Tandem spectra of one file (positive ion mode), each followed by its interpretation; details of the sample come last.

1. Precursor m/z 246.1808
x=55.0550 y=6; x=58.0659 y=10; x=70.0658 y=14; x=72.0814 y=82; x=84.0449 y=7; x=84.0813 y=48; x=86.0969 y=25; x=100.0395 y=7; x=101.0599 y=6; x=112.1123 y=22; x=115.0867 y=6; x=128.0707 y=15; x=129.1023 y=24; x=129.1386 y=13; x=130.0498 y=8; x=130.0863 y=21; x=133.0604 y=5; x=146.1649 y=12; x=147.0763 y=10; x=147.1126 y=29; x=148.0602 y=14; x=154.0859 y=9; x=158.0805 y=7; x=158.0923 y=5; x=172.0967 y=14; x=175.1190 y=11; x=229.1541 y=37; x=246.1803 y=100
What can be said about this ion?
C11H24N3O3+; most likely C11H23N3O3 as [M+H]+. No structure assigned. Eluted at 0.3 min.
Structure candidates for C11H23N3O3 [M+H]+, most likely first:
N8-succinylspermidine, NCCCNCCCCNC(=O)CCC(=O)O 0.45
none of these 0.55
Fragment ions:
55.0550: C4H7+
58.0659: C3H8N+
70.0658: C4H8N+
72.0814: C4H10N+
84.0449: C4H6NO+
84.0813: C5H10N+
86.0969: C5H12N+
100.0395: C4H6NO2+
101.0599: C5H9O2+
112.1123: C7H14N+
115.0867: C5H11N2O+
128.0707: C6H10NO2+
129.1023: C6H13N2O+
129.1386: C7H17N2+
130.0498: C5H8NO3+
130.0863: C6H12NO2+
133.0604: C4H9N2O3+
146.1649: C7H20N3+
147.0763: C5H11N2O3+ loss of C6H13N
147.1126: C6H15N2O2+ loss of C5H9NO
154.0859: C8H12NO2+ loss of C3H12N2O
158.0805: C7H12NO3+ loss of C4H12N2
158.0923: C6H12N3O2+ loss of C5H12O
172.0967: C8H14NO3+ loss of C3H10N2
229.1541: C11H21N2O3+ loss of NH3
246.1803: precursor

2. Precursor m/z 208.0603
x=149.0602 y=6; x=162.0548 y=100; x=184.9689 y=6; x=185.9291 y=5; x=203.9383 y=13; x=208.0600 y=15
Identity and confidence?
C10H10NO4+; most likely C10H9NO4 as [M+H]+. No structure assigned. Eluted at 1.4 min.
Fragment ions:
149.0602: C9H9O2+ loss of CHNO2
162.0548: C9H8NO2+ loss of CH2O2
208.0600: precursor

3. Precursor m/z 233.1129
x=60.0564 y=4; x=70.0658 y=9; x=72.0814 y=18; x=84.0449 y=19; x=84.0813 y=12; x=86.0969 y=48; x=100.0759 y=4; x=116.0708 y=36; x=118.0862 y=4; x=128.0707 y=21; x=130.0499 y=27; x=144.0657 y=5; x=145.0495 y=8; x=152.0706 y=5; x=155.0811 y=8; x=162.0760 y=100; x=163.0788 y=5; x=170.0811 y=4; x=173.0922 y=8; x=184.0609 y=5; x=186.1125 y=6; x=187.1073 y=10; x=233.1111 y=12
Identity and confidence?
C9H17N2O5+; most likely C9H16N2O5 as [M+H]+. No structure assigned. Eluted at 0.4 min.
Fragment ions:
70.0658: C4H8N+
72.0814: C4H10N+
84.0449: C4H6NO+
84.0813: C5H10N+
86.0969: C5H12N+
100.0759: C5H10NO+
116.0708: C5H10NO2+
118.0862: C5H12NO2+
128.0707: C6H10NO2+
130.0499: C5H8NO3+
144.0657: C6H10NO3+ loss of C3H7NO2
145.0495: C6H9O4+ loss of C3H8N2O
152.0706: C8H10NO2+ loss of CH7NO3
155.0811: C7H11N2O2+ loss of C2H6O3
162.0760: C6H12NO4+ loss of C3H5NO
170.0811: C8H12NO3+ loss of CH5NO2
173.0922: C7H13N2O3+ loss of C2H4O2
184.0609: C8H10NO4+ loss of CH7NO
187.1073: C8H15N2O3+ loss of CH2O2
233.1111: precursor

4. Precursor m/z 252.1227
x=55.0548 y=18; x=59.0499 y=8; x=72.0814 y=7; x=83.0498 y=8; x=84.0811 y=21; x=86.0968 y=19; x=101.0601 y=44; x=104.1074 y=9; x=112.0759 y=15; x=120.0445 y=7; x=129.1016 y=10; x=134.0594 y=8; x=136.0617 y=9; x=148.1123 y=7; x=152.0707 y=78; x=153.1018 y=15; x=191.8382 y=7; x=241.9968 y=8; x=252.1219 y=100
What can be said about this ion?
The ion is C13H18NO4+. Eluted at 0.6 min.
Fragment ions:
55.0548: C4H7+
59.0499: C3H7O+
72.0814: C4H10N+
83.0498: C5H7O+
84.0811: C5H10N+
86.0968: C5H12N+
101.0601: C5H9O2+
104.1074: C5H14NO+
112.0759: C6H10NO+
120.0445: C7H6NO+
134.0594: C8H8NO+
148.1123: C10H14N+
152.0707: C8H10NO2+
252.1219: precursor

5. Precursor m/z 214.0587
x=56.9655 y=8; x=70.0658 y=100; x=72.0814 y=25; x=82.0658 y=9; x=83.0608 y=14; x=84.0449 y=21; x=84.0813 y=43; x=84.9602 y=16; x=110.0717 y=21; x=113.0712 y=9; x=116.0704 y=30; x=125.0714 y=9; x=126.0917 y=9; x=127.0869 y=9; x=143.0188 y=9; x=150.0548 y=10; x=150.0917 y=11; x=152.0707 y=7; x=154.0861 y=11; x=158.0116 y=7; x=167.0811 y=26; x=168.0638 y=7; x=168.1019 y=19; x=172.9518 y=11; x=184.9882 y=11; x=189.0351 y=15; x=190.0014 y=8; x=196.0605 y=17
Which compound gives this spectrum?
The ion is C6H13KN3O3+. Another ion of the same compound would help confirm this. Eluted at 0.3 min.
Fragment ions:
70.0658: C4H8N+
72.0814: C4H10N+
82.0658: C5H8N+
83.0608: C4H7N2+
84.0449: C4H6NO+
84.0813: C5H10N+
110.0717: C5H8N3+
113.0712: C5H9N2O+
116.0704: C5H10NO2+ loss of CH3KN2O
125.0714: C6H9N2O+ loss of H4KNO2
127.0869: C6H11N2O+ loss of H2KNO2

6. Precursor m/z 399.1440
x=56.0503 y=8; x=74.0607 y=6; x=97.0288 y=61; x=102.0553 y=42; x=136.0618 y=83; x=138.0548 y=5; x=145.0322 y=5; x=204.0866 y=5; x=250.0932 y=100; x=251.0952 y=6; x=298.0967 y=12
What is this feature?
Neutral formula C15H22N6O5S ([M+H]+); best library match S-adenosyl-L-methionine, SMILES C[S+](CCC(N)C(=O)[O-])CC1OC(n2cnc3c(N)ncnc32)C(O)C1O. Regioisomers cannot be ruled out by MS2. Eluted at 0.3 min.
Fragment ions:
56.0503: C3H6N+
74.0607: C3H8NO+
97.0288: C5H5O2+
102.0553: C4H8NO2+
136.0618: C5H6N5+ protonated adenine
145.0322: C6H9O2S+
250.0932: C10H12N5O3+ (*CC1OC(n2cnc3c(N)ncnc32)C(O)C1O)
298.0967: C11H16N5O3S+

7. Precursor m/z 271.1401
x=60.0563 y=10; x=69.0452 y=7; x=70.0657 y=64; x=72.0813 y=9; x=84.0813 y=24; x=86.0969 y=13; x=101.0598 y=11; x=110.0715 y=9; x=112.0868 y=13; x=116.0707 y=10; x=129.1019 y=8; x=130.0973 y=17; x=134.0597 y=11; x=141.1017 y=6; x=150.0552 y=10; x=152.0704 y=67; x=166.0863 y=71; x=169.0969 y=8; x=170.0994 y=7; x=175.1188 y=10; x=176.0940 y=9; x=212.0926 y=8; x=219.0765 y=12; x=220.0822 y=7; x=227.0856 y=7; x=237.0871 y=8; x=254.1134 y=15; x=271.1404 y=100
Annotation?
The ion is C11H19N4O4+. Eluted at 0.4 min.
Fragment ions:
69.0452: C3H5N2+
70.0657: C4H8N+
72.0813: C4H10N+
84.0813: C5H10N+
86.0969: C5H12N+
101.0598: C5H9O2+
110.0715: C5H8N3+
112.0868: C5H10N3+
116.0707: C5H10NO2+
129.1019: C6H13N2O+
130.0973: C5H12N3O+
134.0597: C8H8NO+
141.1017: C7H13N2O+
150.0552: C8H8NO2+
152.0704: C8H10NO2+
166.0863: C9H12NO2+
169.0969: C8H13N2O2+
175.1188: C6H15N4O2+ loss of C5H4O2
176.0940: C10H12N2O+•
212.0926: C10H14NO4+ loss of CH5N3
254.1134: C11H16N3O4+ loss of NH3
271.1404: precursor

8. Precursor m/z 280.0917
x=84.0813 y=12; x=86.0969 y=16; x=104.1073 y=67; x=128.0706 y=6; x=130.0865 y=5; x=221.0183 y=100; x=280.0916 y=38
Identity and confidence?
Best structure, with high confidence: Glycero-3-phosphocholine, C[N+](C)(C)CCOP(=O)([O-])OCC(O)CO (C8H20NO6P, [M+Na]+). Eluted at 0.3 min.
Structure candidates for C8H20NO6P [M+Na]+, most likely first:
Glycero-3-phosphocholine, C[N+](C)(C)CCOP(=O)([O-])OCC(O)CO 0.96
none of these 0.04
Fragment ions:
84.0813: C5H10N+
86.0969: C5H12N+
104.1073: C5H14NO+ choline
128.0706: C6H10NO2+
130.0865: C6H12NO2+
221.0183: C5H11NaO6P+ (*CCOP(=O)([O-])OCC(O)CO)
280.0916: precursor

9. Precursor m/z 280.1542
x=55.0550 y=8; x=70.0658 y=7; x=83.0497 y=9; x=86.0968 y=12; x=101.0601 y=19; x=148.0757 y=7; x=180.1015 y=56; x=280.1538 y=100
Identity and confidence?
The ion is C15H22NO4+. Eluted at 2.2 min.
Fragment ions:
55.0550: C4H7+
70.0658: C4H8N+
83.0497: C5H7O+
86.0968: C5H12N+
101.0601: C5H9O2+
148.0757: C9H10NO+
180.1015: C10H14NO2+
280.1538: precursor

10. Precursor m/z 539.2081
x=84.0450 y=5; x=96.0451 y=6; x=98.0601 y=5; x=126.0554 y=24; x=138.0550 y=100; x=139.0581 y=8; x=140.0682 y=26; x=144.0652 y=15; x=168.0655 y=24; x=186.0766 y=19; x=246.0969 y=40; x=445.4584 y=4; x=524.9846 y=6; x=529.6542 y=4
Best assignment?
C21H35N2O14+; most likely C21H34N2O14 as [M+H]+. No structure assigned. Eluted at 0.6 min.
Structure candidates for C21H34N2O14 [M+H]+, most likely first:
CC(=O)NC1C(OC2C(CO)OC(O)C(NC(C)=O)C2OC(C)C(=O)O)OC(CO)C(O)C1OC(C)=O (in silico) 0.09
CC(=O)NC1C(OC2C(CO)OC(O)C(NC(C)=O)C2OC(C)=O)OC(CO)C(O)C1OC(C)C(=O)O (in silico) 0.08
(DAG)(NAM)-None, CC(=O)NC1C(OC2C(CO)OC(O)C(NC(C)=O)C2OC(C)C(=O)O)OC(COC(C)=O)C(O)C1O 0.03
none of these 0.80
Fragment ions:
84.0450: C4H6NO+
96.0451: C5H6NO+
98.0601: C5H8NO+
126.0554: C6H8NO2+
138.0550: C7H8NO2+
144.0652: C6H10NO3+
168.0655: C8H10NO3+
186.0766: C8H12NO4+
246.0969: C10H16NO6+

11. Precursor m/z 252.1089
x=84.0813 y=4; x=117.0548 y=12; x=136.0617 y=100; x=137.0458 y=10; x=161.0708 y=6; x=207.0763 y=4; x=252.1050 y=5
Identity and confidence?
[M+H]+ of C10H13N5O3. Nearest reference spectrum Deoxyadenosine, Nc1ncnc2c1ncn2C1CC(O)C(CO)O1; the fit is partial, so an isomer is as likely. Eluted at 0.4 min.
Fragment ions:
117.0548: C5H9O3+
136.0617: C5H6N5+

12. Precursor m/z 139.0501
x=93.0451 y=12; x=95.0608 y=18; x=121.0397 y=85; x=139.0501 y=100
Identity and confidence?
[M+H]+, C6H6N2O2, O=C(O)C=Cc1c[nH]cn1, Urocanic acid [level 2] Regioisomers cannot be ruled out by MS2. Eluted at 0.3 min.
Fragment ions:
93.0451: C5H5N2+ loss of CH2O2
95.0608: C5H7N2+ loss of CO2
121.0397: C6H5N2O+ loss of H2O
139.0501: precursor

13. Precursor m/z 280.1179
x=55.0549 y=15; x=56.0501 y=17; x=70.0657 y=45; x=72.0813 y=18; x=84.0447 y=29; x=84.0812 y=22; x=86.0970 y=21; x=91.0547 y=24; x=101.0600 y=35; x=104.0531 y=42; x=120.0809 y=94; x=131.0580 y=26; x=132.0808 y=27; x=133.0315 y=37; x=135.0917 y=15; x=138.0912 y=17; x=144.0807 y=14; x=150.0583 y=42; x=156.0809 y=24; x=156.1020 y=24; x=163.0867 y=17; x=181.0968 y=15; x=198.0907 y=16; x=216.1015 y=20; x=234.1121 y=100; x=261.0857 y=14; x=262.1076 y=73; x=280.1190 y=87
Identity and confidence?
The ion is C14H18NO5+. Eluted at 0.5 min.
Fragment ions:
55.0549: C4H7+
56.0501: C3H6N+
70.0657: C4H8N+
72.0813: C4H10N+
84.0447: C4H6NO+
84.0812: C5H10N+
86.0970: C5H12N+
91.0547: C7H7+
101.0600: C5H9O2+
120.0809: C8H10N+
132.0808: C9H10N+
138.0912: C8H12NO+
144.0807: C10H10N+
156.0809: C11H10N+
156.1020: C8H14NO2+
198.0907: C13H12NO+ loss of CH6O4
216.1015: C13H14NO2+ loss of CH2O2 + H2O
234.1121: C13H16NO3+ loss of CH2O2
262.1076: C14H16NO4+ loss of H2O
280.1190: precursor

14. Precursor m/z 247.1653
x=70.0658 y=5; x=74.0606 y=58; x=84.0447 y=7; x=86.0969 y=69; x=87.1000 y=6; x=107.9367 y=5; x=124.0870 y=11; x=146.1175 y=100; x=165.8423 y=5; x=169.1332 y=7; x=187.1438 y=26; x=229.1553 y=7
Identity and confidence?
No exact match. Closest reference: Thr-Ile, CCC(C)C(NC(=O)C(N)C(C)O)C(=O)O ([M+H]+ 233.1496), shifted by +14.0157 (+CH2). (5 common, 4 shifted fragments) Likely C11H22N2O4, observed as [M+H]+. Suggests one more CH2 (methylated form or homolog). The link is tentative. Eluted at 2.2 min.
Fragment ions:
70.0658: C4H8N+
74.0606: C3H8NO+
84.0447: C4H6NO+
86.0969: C5H12N+
146.1175: C7H16NO2+
169.1332: C9H17N2O+ loss of C2H6O3
187.1438: C9H19N2O2+ loss of C2H4O2
229.1553: C11H21N2O3+ loss of H2O

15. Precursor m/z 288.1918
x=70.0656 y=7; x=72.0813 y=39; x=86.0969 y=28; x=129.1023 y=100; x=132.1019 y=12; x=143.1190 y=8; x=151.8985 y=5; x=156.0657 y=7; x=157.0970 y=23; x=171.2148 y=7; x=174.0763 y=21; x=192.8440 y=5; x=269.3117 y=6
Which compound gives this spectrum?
C13H26N3O4+; most likely C13H25N3O4 as [M+H]+. No structure assigned. Likely class: Carboxylic acids and derivatives. Eluted at 2.1 min.
Structure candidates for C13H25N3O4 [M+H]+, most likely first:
Gly-Val-Leu, CC(C)CC(NC(=O)C(NC(=O)CN)C(C)C)C(=O)O 0.32
Gly-Val-Ile, CCC(C)C(NC(=O)C(NC(=O)CN)C(C)C)C(=O)O 0.07
none of these 0.61
Fragment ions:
70.0656: C4H8N+
72.0813: C4H10N+
86.0969: C5H12N+
129.1023: C6H13N2O+
132.1019: C6H14NO2+
143.1190: C7H15N2O+
156.0657: C7H10NO3+
157.0970: C7H13N2O2+
174.0763: C7H12NO4+

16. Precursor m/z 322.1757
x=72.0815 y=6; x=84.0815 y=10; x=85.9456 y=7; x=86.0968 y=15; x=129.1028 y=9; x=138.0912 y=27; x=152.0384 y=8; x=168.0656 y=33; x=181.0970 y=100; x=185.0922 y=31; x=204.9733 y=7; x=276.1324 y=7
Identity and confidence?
Best ion formula, uncertain: C16H24N3O4+. Another ion of the same compound would help confirm this. Eluted at 2.1 min.
Fragment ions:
72.0815: C4H10N+
84.0815: C5H10N+
86.0968: C5H12N+
129.1028: C6H13N2O+
138.0912: C8H12NO+
168.0656: C8H10NO3+
181.0970: C9H13N2O2+
185.0922: C8H13N2O3+

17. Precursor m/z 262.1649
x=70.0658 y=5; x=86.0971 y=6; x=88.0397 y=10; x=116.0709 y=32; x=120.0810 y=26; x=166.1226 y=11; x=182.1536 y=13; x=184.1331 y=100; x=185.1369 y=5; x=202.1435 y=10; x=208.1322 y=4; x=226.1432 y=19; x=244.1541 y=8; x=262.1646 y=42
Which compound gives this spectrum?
C12H24NO5+; most likely C12H23NO5 as [M+H]+. No structure assigned. Eluted at 2.1 min.
Fragment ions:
70.0658: C4H8N+
86.0971: C5H12N+
88.0397: C3H6NO2+
116.0709: C5H10NO2+
120.0810: C8H10N+
166.1226: C10H16NO+ loss of C2H8O4
182.1536: C11H20NO+ loss of CH4O4
184.1331: C10H18NO2+ loss of C2H6O3
202.1435: C10H20NO3+ loss of C2H4O2
226.1432: C12H20NO3+ loss of 2 H2O
244.1541: C12H22NO4+ loss of H2O
262.1646: precursor

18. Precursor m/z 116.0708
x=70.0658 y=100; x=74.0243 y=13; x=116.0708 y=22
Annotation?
The ion is C5H10NO2+. May be an in-source fragment. Eluted at 0.2 min.
Fragment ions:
70.0658: C4H8N+ loss of CH2O2
74.0243: C2H4NO2+ loss of C3H6
116.0708: precursor

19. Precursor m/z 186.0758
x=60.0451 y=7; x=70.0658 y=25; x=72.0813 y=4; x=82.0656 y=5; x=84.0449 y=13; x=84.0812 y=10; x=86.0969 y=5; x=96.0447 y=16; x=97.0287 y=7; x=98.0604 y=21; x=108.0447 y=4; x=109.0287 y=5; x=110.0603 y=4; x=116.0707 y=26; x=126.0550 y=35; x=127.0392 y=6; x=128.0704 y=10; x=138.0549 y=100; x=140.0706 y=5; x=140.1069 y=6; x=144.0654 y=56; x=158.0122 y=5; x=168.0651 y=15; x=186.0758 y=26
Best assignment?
The ion is C8H12NO4+. Eluted at 0.3 min.
Fragment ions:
60.0451: C2H6NO+
70.0658: C4H8N+
72.0813: C4H10N+
82.0656: C5H8N+
84.0449: C4H6NO+
84.0812: C5H10N+
86.0969: C5H12N+ loss of C3O4
96.0447: C5H6NO+ loss of C3H6O3
97.0287: C5H5O2+ loss of C3H7NO2
98.0604: C5H8NO+ loss of C3H4O3
108.0447: C6H6NO+ loss of C2H6O3
109.0287: C6H5O2+ loss of C2H7NO2
110.0603: C6H8NO+ loss of C2H4O3
116.0707: C5H10NO2+ loss of C3H2O2
126.0550: C6H8NO2+ loss of C2H4O2
127.0392: C6H7O3+ loss of C2H5NO
128.0704: C6H10NO2+ loss of C2H2O2
138.0549: C7H8NO2+ loss of CH4O2
140.0706: C7H10NO2+ loss of CH2O2
144.0654: C6H10NO3+ loss of C2H2O
168.0651: C8H10NO3+ loss of H2O
186.0758: precursor

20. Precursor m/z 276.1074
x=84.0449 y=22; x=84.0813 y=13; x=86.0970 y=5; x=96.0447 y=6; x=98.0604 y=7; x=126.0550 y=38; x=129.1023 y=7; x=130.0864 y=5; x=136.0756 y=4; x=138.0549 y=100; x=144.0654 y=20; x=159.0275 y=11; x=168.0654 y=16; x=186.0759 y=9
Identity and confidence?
The ion is C11H18NO7+. Likely class: Organooxygen compounds. Eluted at 0.4 min.
Fragment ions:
84.0449: C4H6NO+
84.0813: C5H10N+
86.0970: C5H12N+
96.0447: C5H6NO+
98.0604: C5H8NO+
126.0550: C6H8NO2+
130.0864: C6H12NO2+
136.0756: C8H10NO+
138.0549: C7H8NO2+
144.0654: C6H10NO3+
168.0654: C8H10NO3+
186.0759: C8H12NO4+ loss of C3H6O3

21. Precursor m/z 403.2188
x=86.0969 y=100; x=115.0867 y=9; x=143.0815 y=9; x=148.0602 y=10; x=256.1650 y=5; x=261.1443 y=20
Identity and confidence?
C17H31N4O7+; most likely C17H30N4O7 as [M+H]+. No structure assigned. Eluted at 0.6 min.
Fragment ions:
86.0969: C5H12N+
115.0867: C5H11N2O+
143.0815: C6H11N2O2+
148.0602: C5H10NO4+
256.1650: C12H22N3O3+
261.1443: C11H21N2O5+

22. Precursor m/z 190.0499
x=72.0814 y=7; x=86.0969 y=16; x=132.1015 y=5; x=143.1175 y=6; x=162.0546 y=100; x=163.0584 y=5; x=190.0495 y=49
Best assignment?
C10H8NO3+; most likely C10H7NO3 as [M+H]+. No structure assigned. Likely class: Quinolines and derivatives. Eluted at 0.7 min.
Structure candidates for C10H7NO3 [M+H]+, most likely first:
Kynurenic acid, O=C(O)c1cc(=O)c2ccccc2[nH]1 0.30
8-hydroxy-2-quinolinecarboxylic acid, O=C(O)c1ccc2cccc(O)c2n1 0.09
none of these 0.61
Fragment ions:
162.0546: C9H8NO2+ loss of CO
190.0495: precursor

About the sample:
Source: Rattus norvegicus
Acquired on: Q Exactive
Latitude and longitude as deposited: 42.06 N, 87.67 W
Material: feces
Method: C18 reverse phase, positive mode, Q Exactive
Treatment: control diet
Extract: methanol-water methanol-water (1:1)
Strain: Sprague Dawley
Time: time point 2
Dataset: ONR Primary - Stool and Plasma
Keywords: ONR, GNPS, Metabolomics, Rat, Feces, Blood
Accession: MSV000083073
